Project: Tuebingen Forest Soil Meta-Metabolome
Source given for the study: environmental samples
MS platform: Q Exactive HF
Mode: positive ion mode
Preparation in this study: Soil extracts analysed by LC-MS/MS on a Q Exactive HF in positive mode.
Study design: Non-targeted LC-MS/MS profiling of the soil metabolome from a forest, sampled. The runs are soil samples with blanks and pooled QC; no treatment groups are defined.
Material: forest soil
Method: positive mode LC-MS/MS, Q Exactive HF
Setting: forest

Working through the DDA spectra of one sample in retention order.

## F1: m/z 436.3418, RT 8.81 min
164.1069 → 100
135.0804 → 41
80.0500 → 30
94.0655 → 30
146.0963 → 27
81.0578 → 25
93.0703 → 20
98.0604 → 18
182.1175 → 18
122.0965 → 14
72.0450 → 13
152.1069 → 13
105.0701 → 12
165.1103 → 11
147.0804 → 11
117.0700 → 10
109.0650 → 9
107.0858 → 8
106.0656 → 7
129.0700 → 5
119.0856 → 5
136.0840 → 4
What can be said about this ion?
Ion formula probably C26H46NO4+. Estimated probability 0.89.
Annotated peaks: m/z 182.1175 C10H16NO2+ | m/z 164.1069 C10H14NO+ | m/z 152.1069 C9H14NO+ | m/z 147.0804 C10H11O+ | m/z 146.0963 C10H12N+ | m/z 135.0804 C9H11O+ | m/z 129.0700 C10H9+ | m/z 122.0965 C8H12N+ | m/z 119.0856 C9H11+ | m/z 117.0700 C9H9+ | m/z 109.0650 C7H9O+ | m/z 107.0858 C8H11+ | m/z 106.0656 C7H8N+ | m/z 105.0701 C8H9+ | m/z 98.0604 C5H8NO+ | m/z 94.0655 C6H8N+ | m/z 93.0703 C7H9+ | m/z 80.0500 C5H6N+ | m/z 72.0450 C3H6NO+

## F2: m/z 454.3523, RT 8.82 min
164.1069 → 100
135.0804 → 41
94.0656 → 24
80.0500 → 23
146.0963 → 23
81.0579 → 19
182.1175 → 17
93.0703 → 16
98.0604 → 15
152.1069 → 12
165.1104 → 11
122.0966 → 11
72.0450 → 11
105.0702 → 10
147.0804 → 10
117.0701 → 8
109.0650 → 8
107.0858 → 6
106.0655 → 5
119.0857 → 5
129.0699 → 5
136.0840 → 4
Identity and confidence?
Ion formula probably C26H48NO5+. Estimated probability 0.83.
Annotated peaks: m/z 182.1175 C10H16NO2+ | m/z 164.1069 C10H14NO+ | m/z 152.1069 C9H14NO+ | m/z 147.0804 C10H11O+ | m/z 146.0963 C10H12N+ | m/z 135.0804 C9H11O+ | m/z 129.0699 C10H9+ | m/z 122.0966 C8H12N+ | m/z 119.0857 C9H11+ | m/z 117.0701 C9H9+ | m/z 109.0650 C7H9O+ | m/z 107.0858 C8H11+ | m/z 106.0655 C7H8N+ | m/z 105.0702 C8H9+ | m/z 98.0604 C5H8NO+ | m/z 94.0656 C6H8N+ | m/z 93.0703 C7H9+ | m/z 80.0500 C5H6N+ | m/z 72.0450 C3H6NO+

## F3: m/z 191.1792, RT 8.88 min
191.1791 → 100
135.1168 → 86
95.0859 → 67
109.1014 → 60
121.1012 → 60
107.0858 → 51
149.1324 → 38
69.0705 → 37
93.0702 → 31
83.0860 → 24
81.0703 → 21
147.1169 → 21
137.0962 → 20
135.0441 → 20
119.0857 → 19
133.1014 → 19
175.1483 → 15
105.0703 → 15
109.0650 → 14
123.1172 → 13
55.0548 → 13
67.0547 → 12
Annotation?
The ion is C14H23+. Estimated probability 1.00.
Annotated peaks: m/z 191.1791 C14H23+ precursor | m/z 175.1483 C13H19+ (CH4 lost) | m/z 149.1324 C11H17+ (C3H6 lost) | m/z 119.0857 C9H11+ (C5H12 lost) | m/z 109.1014 C8H13+ (C6H10 lost) | m/z 107.0858 C8H11+ (C6H12 lost) | m/z 105.0703 C8H9+ (C6H14 lost) | m/z 95.0859 C7H11+ (C7H12 lost) | m/z 93.0702 C7H9+ (C7H14 lost) | m/z 83.0860 C6H11+ (C8H12 lost) | m/z 81.0703 C6H9+ (C8H14 lost) | m/z 69.0705 C5H9+ (C9H14 lost) | m/z 67.0547 C5H7+ (C9H16 lost) | m/z 55.0548 C4H7+ (C10H16 lost)

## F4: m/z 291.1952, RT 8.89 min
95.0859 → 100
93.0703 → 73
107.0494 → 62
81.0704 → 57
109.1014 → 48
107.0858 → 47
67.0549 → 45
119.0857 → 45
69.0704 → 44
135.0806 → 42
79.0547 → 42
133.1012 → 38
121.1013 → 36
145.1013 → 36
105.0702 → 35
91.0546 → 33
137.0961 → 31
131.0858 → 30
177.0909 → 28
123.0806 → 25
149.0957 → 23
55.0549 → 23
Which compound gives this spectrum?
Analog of 5-(1,2,4a,5-tetramethyl-7-oxo-3,4,8,8a-tetrahydro-2H-naphthalen-1-yl)-3-methylpentanoic acid (CC1=CC(=O)CC2C1(C)CCC(C)C2(C)CCC(C)CC(=O)O); mass difference -30.0470, -C2H6. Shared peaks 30, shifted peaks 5. So [M+H]+ of C18H26O3. The link is tentative.
Annotated peaks: m/z 149.0957 C10H13O+ (C8H14O2 lost) | m/z 137.0961 C9H13O+ (C9H14O2 lost) | m/z 135.0806 C9H11O+ (C9H16O2 lost) | m/z 123.0806 C8H11O+ (C10H16O2 lost) | m/z 119.0857 C9H11+ (C9H16O3 lost) | m/z 109.1014 C8H13+ (C10H14O3 lost) | m/z 107.0858 C8H11+ (C10H16O3 lost) | m/z 107.0494 C7H7O+ (C11H20O2 lost) | m/z 105.0702 C8H9+ (C10H18O3 lost) | m/z 95.0859 C7H11+ (C11H16O3 lost) | m/z 93.0703 C7H9+ (C11H18O3 lost) | m/z 91.0546 C7H7+ | m/z 81.0704 C6H9+ | m/z 79.0547 C6H7+ | m/z 69.0704 C5H9+ | m/z 67.0549 C5H7+ | m/z 55.0549 C4H7+

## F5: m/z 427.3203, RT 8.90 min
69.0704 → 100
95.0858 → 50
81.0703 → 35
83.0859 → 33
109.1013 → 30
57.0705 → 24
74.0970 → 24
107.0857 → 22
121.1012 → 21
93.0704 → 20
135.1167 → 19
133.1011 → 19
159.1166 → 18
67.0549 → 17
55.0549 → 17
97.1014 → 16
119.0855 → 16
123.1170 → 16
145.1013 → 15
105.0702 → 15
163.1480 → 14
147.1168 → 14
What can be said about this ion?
The ion is C28H43O3+. Likely class: Steroids and steroid derivatives. Estimated probability 1.00.
Annotated peaks: m/z 163.1480 C12H19+ | m/z 119.0855 C9H11+ | m/z 109.1013 C8H13+ | m/z 107.0857 C8H11+ | m/z 105.0702 C8H9+ | m/z 97.1014 C7H13+ | m/z 95.0858 C7H11+ | m/z 93.0704 C7H9+ | m/z 83.0859 C6H11+ | m/z 81.0703 C6H9+ | m/z 69.0704 C5H9+ | m/z 67.0549 C5H7+ | m/z 57.0705 C4H9+ | m/z 55.0549 C4H7+

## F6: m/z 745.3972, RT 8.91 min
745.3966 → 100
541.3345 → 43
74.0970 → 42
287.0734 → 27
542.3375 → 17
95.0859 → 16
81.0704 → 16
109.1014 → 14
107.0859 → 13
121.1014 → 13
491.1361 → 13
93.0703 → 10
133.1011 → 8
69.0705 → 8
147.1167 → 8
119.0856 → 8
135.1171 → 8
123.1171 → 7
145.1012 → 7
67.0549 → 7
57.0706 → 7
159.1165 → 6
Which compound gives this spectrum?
Likely formula C35H62O15 ([M+Na]+, ion C35H62NaO15+). Another ion of the same compound would help confirm this. Estimated probability 0.91.
Annotated peaks: m/z 745.3966 C35H62NaO15+ precursor | m/z 541.3345 C27H50NaO9+ | m/z 491.1361 C18H28NaO14+ | m/z 287.0734 C10H16NaO8+ | m/z 119.0856 C9H11+ | m/z 109.1014 C8H13+ | m/z 107.0859 C8H11+ | m/z 95.0859 C7H11+ | m/z 93.0703 C7H9+ | m/z 81.0704 C6H9+ | m/z 69.0705 C5H9+ | m/z 67.0549 C5H7+ | m/z 57.0706 C4H9+

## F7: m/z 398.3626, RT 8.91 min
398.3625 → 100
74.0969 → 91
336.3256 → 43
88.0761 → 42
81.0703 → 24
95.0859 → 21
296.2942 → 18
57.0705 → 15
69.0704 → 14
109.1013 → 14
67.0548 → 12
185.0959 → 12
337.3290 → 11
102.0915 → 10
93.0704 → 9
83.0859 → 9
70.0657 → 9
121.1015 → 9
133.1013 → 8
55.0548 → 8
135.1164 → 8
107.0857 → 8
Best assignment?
The ion is C24H48NO3+. Estimated probability 1.00.
Annotated peaks: m/z 398.3625 C24H48NO3+ precursor | m/z 336.3256 C22H42NO+ (C2H6O2 lost) | m/z 296.2942 C19H38NO+ (C5H10O2 lost) | m/z 109.1013 C8H13+ | m/z 107.0857 C8H11+ | m/z 95.0859 C7H11+ | m/z 93.0704 C7H9+ | m/z 83.0859 C6H11+ | m/z 81.0703 C6H9+ | m/z 69.0704 C5H9+ | m/z 67.0548 C5H7+ | m/z 57.0705 C4H9+ | m/z 55.0548 C4H7+

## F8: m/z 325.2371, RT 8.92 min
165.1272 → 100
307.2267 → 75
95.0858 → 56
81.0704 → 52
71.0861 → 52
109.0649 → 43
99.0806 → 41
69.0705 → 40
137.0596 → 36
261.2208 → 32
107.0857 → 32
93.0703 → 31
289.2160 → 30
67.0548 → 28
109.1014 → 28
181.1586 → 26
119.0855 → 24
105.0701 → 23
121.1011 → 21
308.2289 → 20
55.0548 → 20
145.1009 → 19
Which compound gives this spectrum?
Likely formula C19H32O4 ([M+H]+, ion C19H33O4+). Estimated probability 0.91.
Annotated peaks: m/z 307.2267 C19H31O3+ (H2O lost) | m/z 289.2160 C19H29O2+ (2 H2O lost) | m/z 261.2208 C18H29O+ (CH2O2 + H2O lost) | m/z 181.1586 C12H21O+ (C7H12O3 lost) | m/z 165.1272 C11H17O+ (C8H16O3 lost) | m/z 137.0596 C8H9O2+ (C11H24O2 lost) | m/z 119.0855 C9H11+ | m/z 109.1014 C8H13+ | m/z 109.0649 C7H9O+ | m/z 107.0857 C8H11+ | m/z 105.0701 C8H9+ | m/z 99.0806 C6H11O+ | m/z 95.0858 C7H11+ | m/z 93.0703 C7H9+ | m/z 81.0704 C6H9+ | m/z 71.0861 C5H11+ | m/z 69.0705 C5H9+ | m/z 67.0548 C5H7+ | m/z 55.0548 C4H7+

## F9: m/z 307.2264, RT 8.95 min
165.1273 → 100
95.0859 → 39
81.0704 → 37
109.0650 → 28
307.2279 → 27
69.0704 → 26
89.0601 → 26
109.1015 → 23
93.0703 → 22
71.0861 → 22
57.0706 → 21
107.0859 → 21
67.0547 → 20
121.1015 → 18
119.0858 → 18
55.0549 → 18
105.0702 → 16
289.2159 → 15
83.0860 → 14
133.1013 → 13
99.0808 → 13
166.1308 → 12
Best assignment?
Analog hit: FA 18:3;O | [M+H]+ | delta +12.0000 | +C. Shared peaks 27, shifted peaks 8. That gives C19H30O3 ([M+H]+). The formula is firmer than the structure. Co-elutes with F8, which gives this ion as a fragment: possibly formed in the source.
Annotated peaks: m/z 307.2279 C19H31O3+ precursor | m/z 289.2159 C19H29O2+ (H2O lost) | m/z 165.1273 C11H17O+ (C8H14O2 lost) | m/z 119.0858 C9H11+ (C10H20O3 lost) | m/z 109.1015 C8H13+ (C11H18O3 lost) | m/z 109.0650 C7H9O+ (C12H22O2 lost) | m/z 107.0859 C8H11+ | m/z 105.0702 C8H9+ | m/z 99.0808 C6H11O+ | m/z 95.0859 C7H11+ | m/z 93.0703 C7H9+ | m/z 83.0860 C6H11+ | m/z 81.0704 C6H9+ | m/z 71.0861 C5H11+ | m/z 69.0704 C5H9+ | m/z 67.0547 C5H7+ | m/z 57.0706 C4H9+ | m/z 55.0549 C4H7+

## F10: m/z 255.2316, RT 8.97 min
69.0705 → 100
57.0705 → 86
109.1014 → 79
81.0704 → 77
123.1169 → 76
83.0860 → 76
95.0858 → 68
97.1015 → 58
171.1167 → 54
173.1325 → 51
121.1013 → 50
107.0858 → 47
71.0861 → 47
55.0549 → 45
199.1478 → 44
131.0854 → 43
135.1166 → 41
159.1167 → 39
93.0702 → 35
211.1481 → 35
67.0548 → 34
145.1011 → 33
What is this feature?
The ion is C16H31O2+. Estimated probability 1.00.
Annotated peaks: m/z 109.1014 C8H13+ (C8H18O2 lost) | m/z 107.0858 C8H11+ (C8H20O2 lost) | m/z 97.1015 C7H13+ (C9H18O2 lost) | m/z 95.0858 C7H11+ (C9H20O2 lost) | m/z 93.0702 C7H9+ (C9H22O2 lost) | m/z 83.0860 C6H11+ (C10H20O2 lost) | m/z 81.0704 C6H9+ (C10H22O2 lost) | m/z 71.0861 C5H11+ (C11H20O2 lost) | m/z 69.0705 C5H9+ (C11H22O2 lost) | m/z 67.0548 C5H7+ (C11H24O2 lost) | m/z 57.0705 C4H9+ (C12H22O2 lost) | m/z 55.0549 C4H7+

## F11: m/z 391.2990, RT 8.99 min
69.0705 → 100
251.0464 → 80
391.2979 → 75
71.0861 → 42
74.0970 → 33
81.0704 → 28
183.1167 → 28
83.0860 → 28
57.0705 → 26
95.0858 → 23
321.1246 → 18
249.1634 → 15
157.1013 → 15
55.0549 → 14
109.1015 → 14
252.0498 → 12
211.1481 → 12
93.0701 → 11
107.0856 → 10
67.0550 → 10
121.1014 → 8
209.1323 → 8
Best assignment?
The ion is C28H39O+. Estimated probability 0.97.
Annotated peaks: m/z 391.2979 C28H39O+ precursor | m/z 249.1634 C19H21+ (C9H18O lost) | m/z 211.1481 C16H19+ (C12H20O lost) | m/z 209.1323 C16H17+ (C12H22O lost) | m/z 183.1167 C14H15+ | m/z 157.1013 C12H13+ | m/z 109.1015 C8H13+ | m/z 107.0856 C8H11+ | m/z 95.0858 C7H11+ | m/z 93.0701 C7H9+ | m/z 83.0860 C6H11+ | m/z 81.0704 C6H9+ | m/z 71.0861 C5H11+ | m/z 69.0705 C5H9+ | m/z 67.0550 C5H7+ | m/z 57.0705 C4H9+ | m/z 55.0549 C4H7+

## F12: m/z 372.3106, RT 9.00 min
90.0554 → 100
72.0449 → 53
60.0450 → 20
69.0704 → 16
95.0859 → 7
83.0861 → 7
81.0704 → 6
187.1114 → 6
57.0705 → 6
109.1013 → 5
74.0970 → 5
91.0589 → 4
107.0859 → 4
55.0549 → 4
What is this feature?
The ion is C21H42NO4+. Estimated probability 0.98.
Annotated peaks: m/z 187.1114 C13H15O+ (C8H27NO3 lost) | m/z 109.1013 C8H13+ | m/z 107.0859 C8H11+ | m/z 95.0859 C7H11+ | m/z 90.0554 C3H8NO2+ | m/z 83.0861 C6H11+ | m/z 81.0704 C6H9+ | m/z 74.0970 C4H12N+ | m/z 72.0449 C3H6NO+ | m/z 69.0704 C5H9+ | m/z 60.0450 C2H6NO+ | m/z 57.0705 C4H9+ | m/z 55.0549 C4H7+

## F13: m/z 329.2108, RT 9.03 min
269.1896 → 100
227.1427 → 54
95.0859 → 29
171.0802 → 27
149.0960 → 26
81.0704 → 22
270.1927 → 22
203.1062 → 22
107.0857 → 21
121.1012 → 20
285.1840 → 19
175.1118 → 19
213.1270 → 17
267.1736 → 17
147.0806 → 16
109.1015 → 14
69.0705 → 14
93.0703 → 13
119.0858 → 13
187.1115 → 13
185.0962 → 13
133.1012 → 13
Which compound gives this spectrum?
The ion is C21H29O3+. Estimated probability 1.00.
Annotated peaks: m/z 269.1896 C19H25O+ (C2H4O2 lost) | m/z 227.1427 C16H19O+ (C5H10O2 lost) | m/z 213.1270 C15H17O+ (C6H12O2 lost) | m/z 203.1062 C13H15O2+ (C8H14O lost) | m/z 187.1115 C13H15O+ (C8H14O2 lost) | m/z 185.0962 C13H13O+ (C8H16O2 lost) | m/z 175.1118 C12H15O+ (C9H14O2 lost) | m/z 171.0802 C12H11O+ (C9H18O2 lost) | m/z 149.0960 C10H13O+ (C11H16O2 lost) | m/z 147.0806 C10H11O+ (C11H18O2 lost) | m/z 119.0858 C9H11+ | m/z 109.1015 C8H13+ | m/z 107.0857 C8H11+ | m/z 95.0859 C7H11+ | m/z 93.0703 C7H9+ | m/z 81.0704 C6H9+ | m/z 69.0705 C5H9+

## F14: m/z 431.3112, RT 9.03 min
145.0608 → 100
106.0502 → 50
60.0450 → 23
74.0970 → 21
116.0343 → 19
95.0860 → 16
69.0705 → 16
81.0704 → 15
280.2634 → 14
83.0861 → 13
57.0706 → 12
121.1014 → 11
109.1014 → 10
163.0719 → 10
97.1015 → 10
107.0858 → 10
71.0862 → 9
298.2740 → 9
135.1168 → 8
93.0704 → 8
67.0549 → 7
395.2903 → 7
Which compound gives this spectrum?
Likely formula C22H42N2O6 ([M+H]+, ion C22H43N2O6+). Likely class: Carboxylic acids and derivatives. Estimated probability 0.95.
Candidates for C22H42N2O6 [M+H]+, with the chance of each: N-3-hydroxy-13-methyl-hexadecanoyl glycyl-serine, CC(C)CCCCCCCCCCCC(O)CC(=O)NCC(=O)NC(CO)C(=O)O, p=0.10 | not listed, p=0.90
Annotated peaks: m/z 395.2903 C22H39N2O4+ (2 H2O lost) | m/z 298.2740 C18H36NO2+ (C4H7NO4 lost) | m/z 280.2634 C18H34NO+ (C4H9NO5 lost) | m/z 163.0719 C5H11N2O4+ | m/z 145.0608 C5H9N2O3+ | m/z 116.0343 C4H6NO3+ | m/z 109.1014 C8H13+ | m/z 107.0858 C8H11+ | m/z 106.0502 C3H8NO3+ | m/z 97.1015 C7H13+ | m/z 95.0860 C7H11+ | m/z 93.0704 C7H9+ | m/z 83.0861 C6H11+ | m/z 81.0704 C6H9+ | m/z 74.0970 C4H12N+ | m/z 71.0862 C5H11+ | m/z 69.0705 C5H9+ | m/z 67.0549 C5H7+ | m/z 60.0450 C2H6NO+ | m/z 57.0706 C4H9+

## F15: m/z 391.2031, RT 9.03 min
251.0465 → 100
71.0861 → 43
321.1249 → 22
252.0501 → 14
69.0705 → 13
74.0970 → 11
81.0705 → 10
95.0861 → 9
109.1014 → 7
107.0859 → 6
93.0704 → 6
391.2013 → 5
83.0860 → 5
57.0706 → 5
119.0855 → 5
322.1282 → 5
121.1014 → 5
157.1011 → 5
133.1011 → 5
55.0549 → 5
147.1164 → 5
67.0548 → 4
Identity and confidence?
Likely formula C22H31O4P ([M+H]+, ion C22H32O4P+). Likely class: Organic phosphoric acids and derivatives. Estimated probability 0.92.
Candidates for C22H31O4P [M+H]+, with the chance of each: bis[4-(2-methylbutan-2-yl)phenyl] hydrogen phosphate, CCC(C)(C)c1ccc(OP(=O)(O)Oc2ccc(C(C)(C)CC)cc2)cc1, p=0.38 | Isodecyl diphenyl phosphate, CC(C)CCCCCCCOP(=O)(Oc1ccccc1)Oc1ccccc1, p=0.24 | bis[2-(2-methylbutan-2-yl)phenyl] hydrogen phosphate, CCC(C)(C)c1ccccc1OP(=O)(O)Oc1ccccc1C(C)(C)CC, p=0.04 | not listed, p=0.34
Annotated peaks: m/z 391.2013 C22H32O4P+ precursor | m/z 321.1249 C17H22O4P+ (C5H10 lost) | m/z 251.0465 C12H12O4P+ (C10H20 lost) | m/z 157.1011 C12H13+ | m/z 119.0855 C9H11+ | m/z 109.1014 C8H13+ | m/z 107.0859 C8H11+ | m/z 95.0861 C7H11+ | m/z 93.0704 C7H9+ | m/z 83.0860 C6H11+ | m/z 81.0705 C6H9+ | m/z 71.0861 C5H11+ | m/z 69.0705 C5H9+ | m/z 67.0548 C5H7+ | m/z 57.0706 C4H9+ | m/z 55.0549 C4H7+

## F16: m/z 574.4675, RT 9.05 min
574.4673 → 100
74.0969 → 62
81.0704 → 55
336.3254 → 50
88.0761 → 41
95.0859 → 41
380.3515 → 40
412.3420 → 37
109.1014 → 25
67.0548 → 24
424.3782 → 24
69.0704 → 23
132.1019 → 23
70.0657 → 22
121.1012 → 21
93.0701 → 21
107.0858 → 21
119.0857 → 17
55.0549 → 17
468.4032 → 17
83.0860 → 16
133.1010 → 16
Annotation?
Formula C32H63NO7 ([M+H]+), rings plus double bonds: 2. No structure assigned.
Annotated peaks: m/z 574.4673 C32H64NO7+ precursor | m/z 424.3782 C26H50NO3+ (C6H14O4 lost) | m/z 412.3420 C24H46NO4+ (C8H18O3 lost) | m/z 336.3254 C22H42NO+ | m/z 132.1019 C6H14NO2+ | m/z 119.0857 C9H11+ | m/z 109.1014 C8H13+ | m/z 107.0858 C8H11+ | m/z 95.0859 C7H11+ | m/z 93.0701 C7H9+ | m/z 88.0761 C4H10NO+ | m/z 83.0860 C6H11+ | m/z 81.0704 C6H9+ | m/z 74.0969 C4H12N+ | m/z 70.0657 C4H8N+ | m/z 69.0704 C5H9+ | m/z 67.0548 C5H7+ | m/z 55.0549 C4H7+

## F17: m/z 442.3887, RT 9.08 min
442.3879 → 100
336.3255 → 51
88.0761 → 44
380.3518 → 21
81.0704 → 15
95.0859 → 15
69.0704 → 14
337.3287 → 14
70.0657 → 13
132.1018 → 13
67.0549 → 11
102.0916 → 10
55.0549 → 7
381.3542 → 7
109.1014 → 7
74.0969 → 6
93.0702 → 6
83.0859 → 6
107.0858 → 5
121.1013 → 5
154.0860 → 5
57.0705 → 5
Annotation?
Ion formula probably C26H52NO4+. Estimated probability 0.79.
Annotated peaks: m/z 442.3879 C26H52NO4+ precursor | m/z 380.3518 C24H46NO2+ (C2H6O2 lost) | m/z 336.3255 C22H42NO+ (C4H10O3 lost) | m/z 154.0860 C8H12NO2+ | m/z 132.1018 C6H14NO2+ | m/z 109.1014 C8H13+ | m/z 107.0858 C8H11+ | m/z 102.0916 C5H12NO+ | m/z 95.0859 C7H11+ | m/z 93.0702 C7H9+ | m/z 88.0761 C4H10NO+ | m/z 83.0859 C6H11+ | m/z 81.0704 C6H9+ | m/z 74.0969 C4H12N+ | m/z 70.0657 C4H8N+ | m/z 69.0704 C5H9+ | m/z 67.0549 C5H7+ | m/z 57.0705 C4H9+ | m/z 55.0549 C4H7+

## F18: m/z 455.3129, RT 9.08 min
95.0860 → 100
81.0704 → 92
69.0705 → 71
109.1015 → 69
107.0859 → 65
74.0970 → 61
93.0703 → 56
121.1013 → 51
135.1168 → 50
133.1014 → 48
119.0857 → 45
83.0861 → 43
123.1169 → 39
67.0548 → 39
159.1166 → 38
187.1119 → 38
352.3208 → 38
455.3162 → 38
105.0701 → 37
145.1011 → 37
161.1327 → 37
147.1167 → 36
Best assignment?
Likely formula C27H44O4 ([M+Na]+, ion C27H44NaO4+). Estimated probability 0.96.
Annotated peaks: m/z 455.3162 C27H44NaO4+ precursor | m/z 187.1119 C13H15O+ | m/z 161.1327 C12H17+ | m/z 119.0857 C9H11+ | m/z 109.1015 C8H13+ | m/z 107.0859 C8H11+ | m/z 105.0701 C8H9+ | m/z 95.0860 C7H11+ | m/z 93.0703 C7H9+ | m/z 83.0861 C6H11+ | m/z 81.0704 C6H9+ | m/z 69.0705 C5H9+ | m/z 67.0548 C5H7+

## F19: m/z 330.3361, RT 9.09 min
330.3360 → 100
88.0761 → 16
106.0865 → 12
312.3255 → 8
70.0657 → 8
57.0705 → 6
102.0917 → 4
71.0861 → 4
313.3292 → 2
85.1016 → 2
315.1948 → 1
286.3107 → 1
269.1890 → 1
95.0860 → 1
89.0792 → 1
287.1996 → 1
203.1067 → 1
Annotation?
The ion is C20H44NO2+. Estimated probability 1.00.
Annotated peaks: m/z 330.3360 C20H44NO2+ precursor | m/z 312.3255 C20H42NO+ (H2O lost) | m/z 286.3107 C18H40NO+ (C2H4O lost) | m/z 95.0860 C7H11+ | m/z 85.1016 C6H13+ | m/z 71.0861 C5H11+ | m/z 57.0705 C4H9+

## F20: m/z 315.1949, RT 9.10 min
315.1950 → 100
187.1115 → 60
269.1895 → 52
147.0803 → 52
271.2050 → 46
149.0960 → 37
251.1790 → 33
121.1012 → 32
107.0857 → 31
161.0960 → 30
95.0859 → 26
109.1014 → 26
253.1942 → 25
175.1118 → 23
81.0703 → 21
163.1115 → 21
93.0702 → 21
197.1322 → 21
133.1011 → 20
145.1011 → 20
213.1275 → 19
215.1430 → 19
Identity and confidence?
The ion is C20H27O3+. Estimated probability 1.00.
Annotated peaks: m/z 315.1950 C20H27O3+ precursor | m/z 271.2050 C19H27O+ (CO2 lost) | m/z 269.1895 C19H25O+ (CH2O2 lost) | m/z 251.1790 C19H23+ (CH2O2 + H2O lost) | m/z 215.1430 C15H19O+ (C5H8O2 lost) | m/z 213.1275 C15H17O+ (C5H10O2 lost) | m/z 197.1322 C15H17+ (C5H10O3 lost) | m/z 187.1115 C13H15O+ (C7H12O2 lost) | m/z 175.1118 C12H15O+ (C8H12O2 lost) | m/z 163.1115 C11H15O+ (C9H12O2 lost) | m/z 161.0960 C11H13O+ (C9H14O2 lost) | m/z 149.0960 C10H13O+ (C10H14O2 lost) | m/z 147.0803 C10H11O+ (C10H16O2 lost) | m/z 109.1014 C8H13+ | m/z 107.0857 C8H11+ | m/z 95.0859 C7H11+ | m/z 93.0702 C7H9+ | m/z 81.0703 C6H9+

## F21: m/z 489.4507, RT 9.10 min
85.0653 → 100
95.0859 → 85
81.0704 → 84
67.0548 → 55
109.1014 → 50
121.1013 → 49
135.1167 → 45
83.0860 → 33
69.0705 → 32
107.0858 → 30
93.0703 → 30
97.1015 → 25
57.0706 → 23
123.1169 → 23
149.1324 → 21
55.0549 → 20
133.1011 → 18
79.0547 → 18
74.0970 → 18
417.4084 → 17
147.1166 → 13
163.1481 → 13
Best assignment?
Likely formula C29H60O5 ([M+H]+, ion C29H61O5+). Estimated probability 0.91.
Annotated peaks: m/z 417.4084 C29H53O+ (H8O4 lost) | m/z 163.1481 C12H19+ | m/z 149.1324 C11H17+ | m/z 109.1014 C8H13+ | m/z 107.0858 C8H11+ | m/z 97.1015 C7H13+ | m/z 95.0859 C7H11+ | m/z 93.0703 C7H9+ | m/z 85.0653 C5H9O+ | m/z 83.0860 C6H11+ | m/z 81.0704 C6H9+ | m/z 79.0547 C6H7+ | m/z 69.0705 C5H9+ | m/z 67.0548 C5H7+ | m/z 57.0706 C4H9+ | m/z 55.0549 C4H7+

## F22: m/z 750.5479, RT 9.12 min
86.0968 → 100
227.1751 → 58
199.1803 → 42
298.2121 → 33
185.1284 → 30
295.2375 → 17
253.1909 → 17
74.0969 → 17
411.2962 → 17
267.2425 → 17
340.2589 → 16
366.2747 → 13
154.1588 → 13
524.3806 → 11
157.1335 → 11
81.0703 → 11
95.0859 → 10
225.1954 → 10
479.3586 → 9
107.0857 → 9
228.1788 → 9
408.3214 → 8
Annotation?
Likely formula C39H71N7O7 ([M+H]+, ion C39H72N7O7+). Likely class: Carboxylic acids and derivatives. Estimated probability 0.94.
Candidates for C39H71N7O7 [M+H]+, with the chance of each: CC(C)CC1NC(=O)C(C)NC(=O)C(CC(C)C)NC(=O)C(CC(C)C)NC(=O)C(CC(C)C)NC(=O)C(CC(C)C)NC(=O)C(CC(C)C)NC1=O (in silico), p=0.13 | not listed, p=0.87
Annotated peaks: m/z 524.3806 C27H50N5O5+ | m/z 479.3586 C26H47N4O4+ | m/z 411.2962 C21H39N4O4+ | m/z 366.2747 C20H36N3O3+ | m/z 298.2121 C15H28N3O3+ | m/z 295.2375 C17H31N2O2+ | m/z 267.2425 C16H31N2O+ | m/z 253.1909 C14H25N2O2+ | m/z 227.1751 C12H23N2O2+ | m/z 225.1954 C13H25N2O+ | m/z 199.1803 C11H23N2O+ | m/z 185.1284 C9H17N2O2+ | m/z 157.1335 C8H17N2O+ | m/z 154.1588 C10H20N+ | m/z 107.0857 C8H11+ | m/z 95.0859 C7H11+ | m/z 86.0968 C5H12N+ | m/z 81.0703 C6H9+ | m/z 74.0969 C4H12N+

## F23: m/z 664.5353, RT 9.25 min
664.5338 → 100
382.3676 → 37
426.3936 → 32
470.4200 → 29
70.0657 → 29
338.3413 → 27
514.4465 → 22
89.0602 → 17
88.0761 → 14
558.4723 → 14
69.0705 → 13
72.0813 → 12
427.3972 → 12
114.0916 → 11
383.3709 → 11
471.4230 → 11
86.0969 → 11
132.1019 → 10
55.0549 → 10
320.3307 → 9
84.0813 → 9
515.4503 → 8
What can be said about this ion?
Level 4: C36H73NO9 | [M+H]+.
Annotated peaks: m/z 664.5338 C36H74NO9+ precursor | m/z 558.4723 C32H64NO6+ (C4H10O3 lost) | m/z 514.4465 C30H60NO5+ (C6H14O4 lost) | m/z 470.4200 C28H56NO4+ (C8H18O5 lost) | m/z 426.3936 C26H52NO3+ | m/z 382.3676 C24H48NO2+ | m/z 338.3413 C22H44NO+ | m/z 320.3307 C22H42N+ | m/z 132.1019 C6H14NO2+ | m/z 114.0916 C6H12NO+ | m/z 88.0761 C4H10NO+ | m/z 86.0969 C5H12N+ | m/z 84.0813 C5H10N+ | m/z 72.0813 C4H10N+ | m/z 70.0657 C4H8N+ | m/z 69.0705 C5H9+ | m/z 55.0549 C4H7+

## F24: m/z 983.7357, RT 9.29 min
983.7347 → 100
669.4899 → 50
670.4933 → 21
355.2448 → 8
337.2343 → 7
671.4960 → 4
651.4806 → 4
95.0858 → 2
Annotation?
Not annotated.

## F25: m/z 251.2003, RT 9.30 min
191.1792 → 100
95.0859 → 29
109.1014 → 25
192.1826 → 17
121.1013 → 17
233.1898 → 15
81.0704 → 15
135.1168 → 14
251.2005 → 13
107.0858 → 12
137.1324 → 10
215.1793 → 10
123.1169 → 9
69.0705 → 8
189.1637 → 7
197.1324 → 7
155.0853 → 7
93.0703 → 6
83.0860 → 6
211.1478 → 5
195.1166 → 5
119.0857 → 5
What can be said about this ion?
Likely formula C16H26O2 ([M+H]+, ion C16H27O2+). Estimated probability 0.97.
Candidates for C16H26O2 [M+H]+, with the chance of each: Sclareolide, CC1(C)CCCC2(C)C1CCC1(C)OC(=O)CC12, p=0.38 | CC1CCC2C(C)(C)CCCC23CC(=O)OC13C, p=0.04 | CC1CC2C(C)(C)CCCC2(C)C2CC(=O)OC12, p=0.04 | CC1CCCC2(C)C1CCC(C)C21CCC(=O)O1, p=0.03 | not listed, p=0.51
Annotated peaks: m/z 251.2005 C16H27O2+ precursor | m/z 233.1898 C16H25O+ (H2O lost) | m/z 215.1793 C16H23+ (2 H2O lost) | m/z 191.1792 C14H23+ (C2H4O2 lost) | m/z 189.1637 C14H21+ (C2H6O2 lost) | m/z 137.1324 C10H17+ (C6H10O2 lost) | m/z 119.0857 C9H11+ (C7H16O2 lost) | m/z 109.1014 C8H13+ (C8H14O2 lost) | m/z 107.0858 C8H11+ (C8H16O2 lost) | m/z 95.0859 C7H11+ (C9H16O2 lost) | m/z 93.0703 C7H9+ (C9H18O2 lost) | m/z 83.0860 C6H11+ (C10H16O2 lost) | m/z 81.0704 C6H9+ (C10H18O2 lost) | m/z 69.0705 C5H9+ (C11H18O2 lost)
